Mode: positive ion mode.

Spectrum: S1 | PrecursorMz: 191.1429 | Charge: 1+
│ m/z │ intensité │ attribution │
│ 69.0342 │ 287 │ C4H5O+ │
│ 69.0706 │ 235 │ C5H9+ │
│ 91.0547 │ 243 │ C7H7+ │
│ 95.0859 │ 154 │ C7H11+ │
│ 105.0702 │ 240 │ C8H9+ │
│ 107.0859 │ 298 │ C8H11+ │
│ 119.0857 │ 194 │ C9H11+ │
│ 121.1013 │ 249 │ C9H13+ │
│ 131.0855 │ 323 │ C10H11+ │
│ 133.1010 │ 170 │ C10H13+ │
│ 135.0805 │ 279 │ C9H11O+ │
│ 145.1012 │ 182 │ C11H13+ │
│ 173.1324 │ 378 │ C13H17+ │
│ 191.1429 │ 999 │ C13H19O+ precursor │
$$$$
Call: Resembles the [M+H-2H2O]+ spectrum of Dihydrojasmonic Acid (CCCCCC1C(=O)CCC1CC(=O)O, m/z 177.1274); the precursor differs by +CH2. 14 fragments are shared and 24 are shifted. That gives C13H19O+. Most simply one more CH2 (methylated form or homolog), position undetermined. The scaffold is a hypothesis. Collision energy 27.5.

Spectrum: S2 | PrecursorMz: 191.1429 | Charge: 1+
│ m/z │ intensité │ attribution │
│ 81.0705 │ 256 │ C6H9+ │
│ 91.0546 │ 231 │ C7H7+ │
│ 93.0703 │ 300 │ C7H9+ │
│ 95.0860 │ 284 │ C7H11+ │
│ 105.0701 │ 282 │ C8H9+ │
│ 107.0858 │ 621 │ C8H11+ │
│ 121.0649 │ 384 │ C8H9O+ │
│ 121.1013 │ 550 │ C9H13+ │
│ 131.0854 │ 347 │ C10H11+ │
│ 133.1011 │ 320 │ C10H13+ │
│ 135.0803 │ 345 │ C9H11O+ │
│ 149.0960 │ 316 │ C10H13O+ │
│ 173.1324 │ 390 │ C13H17+ │
│ 191.1428 │ 999 │ C13H19O+ precursor │
$$$$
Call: Level 3: related to the [M+H-2H2O]+ ion of Dihydrojasmonic Acid, CCCCCC1C(=O)CCC1CC(=O)O, with +CH2 (+14.0157 Da). (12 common, 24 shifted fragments) Ion formula C13H19O+. Likely change: one more CH2 (methylated form or homolog). The link is tentative. Collision energy 27.5.

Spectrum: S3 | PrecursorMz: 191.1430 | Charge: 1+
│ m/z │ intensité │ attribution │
│ 81.0705 │ 115 │ C6H9+ │
│ 91.0547 │ 204 │ C7H7+ │
│ 93.0704 │ 154 │ C7H9+ │
│ 105.0703 │ 388 │ C8H9+ │
│ 107.0858 │ 267 │ C8H11+ │
│ 119.0858 │ 178 │ C9H11+ │
│ 121.1014 │ 177 │ C9H13+ │
│ 131.0856 │ 433 │ C10H11+ │
│ 133.1012 │ 999 │ C10H13+ │
│ 135.0805 │ 135 │ C9H11O+ │
│ 145.1012 │ 221 │ C11H13+ │
│ 158.1090 │ 132 │ C12H14+• │
│ 173.1325 │ 470 │ C13H17+ │
│ 191.1429 │ 504 │ C13H19O+ precursor │
$$$$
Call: The ion is C13H19O+. Collision energy 27.5.

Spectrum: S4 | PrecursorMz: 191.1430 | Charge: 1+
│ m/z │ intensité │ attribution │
│ 69.0342 │ 157 │ C4H5O+ │
│ 83.0497 │ 138 │ C5H7O+ │
│ 91.0548 │ 136 │ C7H7+ │
│ 103.0546 │ 139 │ C8H7+ │
│ 105.0702 │ 182 │ C8H9+ │
│ 107.0859 │ 393 │ C8H11+ │
│ 121.1014 │ 175 │ C9H13+ │
│ 131.0492 │ 159 │  │
│ 131.0856 │ 160 │ C10H11+ │
│ 133.1012 │ 158 │ C10H13+ │
│ 135.0805 │ 172 │ C9H11O+ │
│ 145.1011 │ 229 │ C11H13+ │
│ 173.1324 │ 169 │ C13H17+ │
│ 191.1429 │ 999 │ C13H19O+ precursor │
$$$$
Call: The ion is C13H19O+. Collision energy 27.5.

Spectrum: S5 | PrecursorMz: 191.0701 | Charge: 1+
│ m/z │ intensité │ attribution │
│ 56.9656 │ 163 │  │
│ 91.0546 │ 67 │ C7H7+ │
│ 103.0546 │ 619 │ C8H7+ │
│ 131.0010 │ 64 │  │
│ 131.0491 │ 999 │ C9H7O+ │
│ 148.0509 │ 53 │  │
│ 149.0120 │ 175 │  │
│ 150.9687 │ 85 │  │
│ 159.0440 │ 480 │ C10H7O2+ │
│ 160.0519 │ 115 │ C10H8O2+• │
│ 163.0752 │ 420 │ C10H11O2+ │
│ 167.0232 │ 78 │  │
│ 176.0467 │ 319 │ C10H8O3+• │
│ 191.0691 │ 462 │ C11H11O3+ precursor │
$$$$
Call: Ion C11H11O3+, likely [M+H]+ of C11H10O3; structure open. Collision energy 27.5.

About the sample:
Species named by the depositors: Stachyurus yunnanensis
Acquired on: Q Exactive
Study: Reference metabolome of Stachyurus yunnanensis, several tissues, redundant spectra removed
